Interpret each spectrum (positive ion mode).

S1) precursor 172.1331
- major, 50-100%: 154.123 [C9H16NO+ loss of H2O], 172.133 [precursor]
- moderate, 15-50%: 137.096 [C9H13O+ loss of H2O + NH3]
- minor, 0-15%: 55.018 [C3H3O+], 95.085 [C7H11+ loss of C2H7NO2], 109.101 [C8H13+ loss of CH5NO2], 119.086 [C9H11+ loss of 2 H2O + NH3], 155.107 [C9H15O2+ loss of NH3], 155.126
Assignment: Neutral formula C9H17NO2 ([M+H]+); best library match gabapentin, SMILES NCC1(CC(=O)O)CCCCC1. Compound class: Organic acids and derivatives / Carboxylic acids and derivatives. Eluted at 70 s.

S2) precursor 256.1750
- major, 50-100%: 89.060 [C4H9O2+], 133.086 [C6H13O3+], 239.149
- minor, 0-15%: 90.063, 107.070, 151.097, 177.112 [C8H17O4+ loss of C2H9NO2], 195.122, 240.153
Assignment: Formula C10H22O6, ion [M+NH4]+. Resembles pentaethylene glycol (OCCOCCOCCOCCOCCO) but not peak for peak; possibly an isomer. Eluted at 68 s.

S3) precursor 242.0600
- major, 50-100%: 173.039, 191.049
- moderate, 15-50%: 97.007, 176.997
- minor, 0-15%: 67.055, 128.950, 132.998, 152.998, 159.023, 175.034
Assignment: Not annotated. Eluted at 77 s.

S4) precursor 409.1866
- major, 50-100%: 188.070 [C11H10NO2+]
- moderate, 15-50%: 146.060 [C9H8NO+], 205.097 [C11H13N2O2+]
- minor, 0-15%: 189.074
Assignment: The ion is C22H25N4O4+. Class: Indoles and derivatives. Eluted at 63 s.
Candidates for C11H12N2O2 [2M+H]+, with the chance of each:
  Tryptophan, NC(Cc1c[nH]c2ccccc12)C(=O)O, p=0.30
  something else, p=0.70

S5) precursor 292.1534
- major, 50-100%: 160.060 [C6H10NO4+], 292.154 [precursor]
- moderate, 15-50%: 132.066 [C5H10NO3+]
- minor, 0-15%: 88.942, 94.967, 215.106 [C14H15O2+ loss of C2H7NO2], 274.143 [C16H20NO3+ loss of H2O]
Assignment: Best formula C16H21NO4 as [M+H]+; not identified further. Eluted at 78 s.

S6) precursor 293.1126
- major, 50-100%: 132.066 [C5H10NO3+], 160.061 [C6H10NO4+]
- moderate, 15-50%: 215.082 [C12H11N2O2+ loss of C2H6O3], 275.102 [C14H15N2O4+ loss of H2O]
- minor, 0-15%: 54.962, 76.023, 95.976, 187.085, 210.777, 229.097 [C13H13N2O2+ loss of CH2O2 + H2O], 233.092 [C12H13N2O3+ loss of C2H4O2], 242.729, 257.092 [C14H13N2O3+ loss of 2 H2O]
Assignment: The ion is C14H17N2O5+. Eluted at 85 s.

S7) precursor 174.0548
- major, 50-100%: 146.060 [C9H8NO+ loss of CO], 174.055 [precursor]
- moderate, 15-50%: 122.019, 150.014
- minor, 0-15%: 99.003, 132.003, 149.941, 151.937
Assignment: Ion C10H8NO2+, likely [M+H]+ of C10H7NO2; structure open. Eluted at 84 s.
Candidates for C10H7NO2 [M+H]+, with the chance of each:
  2-quinolinecarboxylic acid, O=C(O)c1ccc2ccccc2n1, p=0.46
  something else, p=0.54

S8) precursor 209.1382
- major, 50-100%: 89.060 [C4H9O2+]
- moderate, 15-50%: 59.050 [C3H7O+], 133.086 [C6H13O3+ loss of C3H8O2]
- minor, 0-15%: 87.044, 103.075 [C5H11O2+], 149.060
Assignment: Ion C9H21O5+, likely [M+H]+ of C9H20O5; structure open. Class: Organooxygen compounds. Eluted at 73 s.
Candidates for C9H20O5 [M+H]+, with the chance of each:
  2-[2-[2-(2-hydroxyethoxy)ethoxy]ethoxy]propan-1-ol, CC(CO)OCCOCCOCCO (in silico), p=0.16
  COCCOCCOCCOCCO, p=0.06
  something else, p=0.78

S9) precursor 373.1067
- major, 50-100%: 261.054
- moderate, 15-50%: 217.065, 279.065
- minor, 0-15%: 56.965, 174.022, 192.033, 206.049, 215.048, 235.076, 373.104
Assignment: Not annotated. Eluted at 63 s.

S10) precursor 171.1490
- major, 50-100%: 72.045 [C3H6NO+ loss of C6H13N], 89.071 [C3H9N2O+ loss of C6H10], 148.977, 171.149 [precursor]
- moderate, 15-50%: 83.086 [C6H11+ loss of C3H8N2O], 84.960, 88.039, 88.952, 130.966, 154.122 [C9H16NO+ loss of NH3]
- minor, 0-15%: 55.055 [C4H7+], 84.047, 87.099, 89.940, 100.112 [C6H14N+ loss of C3H5NO], 106.963, 107.951, 109.959, 124.974, 125.961, 137.096
Assignment: Ion C9H19N2O+, likely [M+H]+ of C9H18N2O; structure open. Eluted at 67 s.
Candidates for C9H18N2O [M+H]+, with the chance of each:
  3-Cyclohexyl-1,1-dimethylurea, CN(C)C(=O)NC1CCCCC1, p=0.36
  something else, p=0.64

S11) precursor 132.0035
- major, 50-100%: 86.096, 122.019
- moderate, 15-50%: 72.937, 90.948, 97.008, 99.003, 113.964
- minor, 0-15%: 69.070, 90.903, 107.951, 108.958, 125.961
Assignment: No annotation. Eluted at 93 s.

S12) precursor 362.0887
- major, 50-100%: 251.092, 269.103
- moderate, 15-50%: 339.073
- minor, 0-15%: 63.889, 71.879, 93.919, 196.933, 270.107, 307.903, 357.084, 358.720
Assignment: No annotation. Eluted at 78 s.

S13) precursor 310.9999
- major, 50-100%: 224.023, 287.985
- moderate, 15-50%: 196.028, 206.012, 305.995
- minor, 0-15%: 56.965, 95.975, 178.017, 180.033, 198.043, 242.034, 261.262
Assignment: Not annotated. Eluted at 87 s.

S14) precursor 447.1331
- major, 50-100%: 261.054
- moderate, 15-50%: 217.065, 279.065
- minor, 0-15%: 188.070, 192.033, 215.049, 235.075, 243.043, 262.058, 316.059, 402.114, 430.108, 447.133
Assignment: Not annotated. Eluted at 62 s.

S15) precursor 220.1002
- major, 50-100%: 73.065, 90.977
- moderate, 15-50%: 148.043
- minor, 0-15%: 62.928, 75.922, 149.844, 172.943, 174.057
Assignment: Unassigned. Eluted at 90 s.

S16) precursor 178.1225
- major, 50-100%: 178.122 [precursor]
- moderate, 15-50%: 58.066 [C3H8N+], 91.054 [C7H7+ loss of C4H9NO], 119.049 [C8H7O+ loss of C3H9N]
- minor, 0-15%: 56.965, 59.050 [C3H7O+], 88.022, 131.974, 132.959, 132.969, 153.842, 155.975, 172.192, 172.941
Assignment: The ion is C11H16NO+. Eluted at 72 s.
Candidates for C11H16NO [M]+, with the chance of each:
  trimethyl(phenacyl)azanium, C[N+](C)(C)CC(=O)c1ccccc1, p=0.23
  (3-formylphenyl)methyl-trimethylazanium, C[N+](C)(C)Cc1cccc(C=O)c1, p=0.18
  (2-formylphenyl)methyl-trimethylazanium, C[N+](C)(C)Cc1ccccc1C=O, p=0.17
  (4-formylphenyl)methyl-trimethylazanium, C[N+](C)(C)Cc1ccc(C=O)cc1, p=0.04
  something else, p=0.38

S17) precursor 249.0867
- major, 50-100%: 188.070 [C11H10NO2+ loss of CH3NO2]
- moderate, 15-50%: 74.024 [C2H4NO2+], 146.060 [C9H8NO+], 159.092 [C10H11N2+ loss of C2H2O4], 176.071 [C10H10NO2+ loss of C2H3NO2]
- minor, 0-15%: 118.065, 132.081 [C9H10N+], 144.081 [C10H10N+], 170.060 [C11H8NO+ loss of CH5NO3], 189.074, 190.050 [C10H8NO3+ loss of C2H5NO], 205.097 [C11H13N2O2+ loss of CO2], 226.922, 232.060
Assignment: Ion C12H13N2O4+, likely [M+H]+ of C12H12N2O4; structure open. Eluted at 80 s.
Candidates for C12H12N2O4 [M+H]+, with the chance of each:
  3-(2-amino-2-carboxyethyl)indole-1-carboxylic acid, NC(Cc1cn(C(=O)O)c2ccccc12)C(=O)O, p=0.32
  2-(carboxyamino)-3-(1H-indol-3-yl)propanoic acid, O=C(O)NC(Cc1c[nH]c2ccccc12)C(=O)O, p=0.14
  something else, p=0.54

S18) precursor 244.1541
- major, 50-100%: 85.028 [C4H5O2+]
- moderate, 15-50%: 185.081 [C9H13O4+ loss of C3H9N], 244.154 [precursor]
- minor, 0-15%: 83.049 [C5H7O+], 101.060 [C5H9O2+]
Assignment: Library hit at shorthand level: CAR 5:1 | C12H22NO4 | [M]+. Compound class: acylcarnitine. Eluted at 82 s.

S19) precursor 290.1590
- major, 50-100%: 85.028 [C4H5O2+], 290.159 [precursor]
- moderate, 15-50%: 60.081 [C3H10N+], 101.023 [C4H5O3+], 129.054 [C6H9O3+]
- minor, 0-15%: 144.102 [C7H14NO2+], 147.065 [C6H11O4+], 185.044, 231.086 [C10H15O6+ loss of C3H9N], 261.053
Assignment: Level 3: CAR 6:1;O2 | C13H23NO6 | [M+H]+. Only the carbons, unsaturation and extra oxygens of the chain are known. Eluted at 69 s.

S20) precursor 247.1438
- major, 50-100%: 188.070 [C11H10NO2+ loss of C3H9N]
- moderate, 15-50%: 60.081 [C3H10N+], 146.060 [C9H8NO+]
- minor, 0-15%: 84.960, 97.052, 125.867, 144.081, 224.928, 247.144 [precursor]
Assignment: The ion is C14H19N2O2+. Class: Carboxylic acids and derivatives. Eluted at 90 s.

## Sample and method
Source: Homo sapiens
MS platform: Q Exactive
Study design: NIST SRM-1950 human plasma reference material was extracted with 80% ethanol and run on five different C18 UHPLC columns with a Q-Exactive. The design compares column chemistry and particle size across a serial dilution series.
Material: serum (NIST SRM 1950)
Extract: 80% ethanol
Dose: dilution factor 1
Method: Kinetex 2.6 um C18
Dataset: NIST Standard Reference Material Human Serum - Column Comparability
Keywords: GNPS, NIST, Serum, Chromatography
Accession: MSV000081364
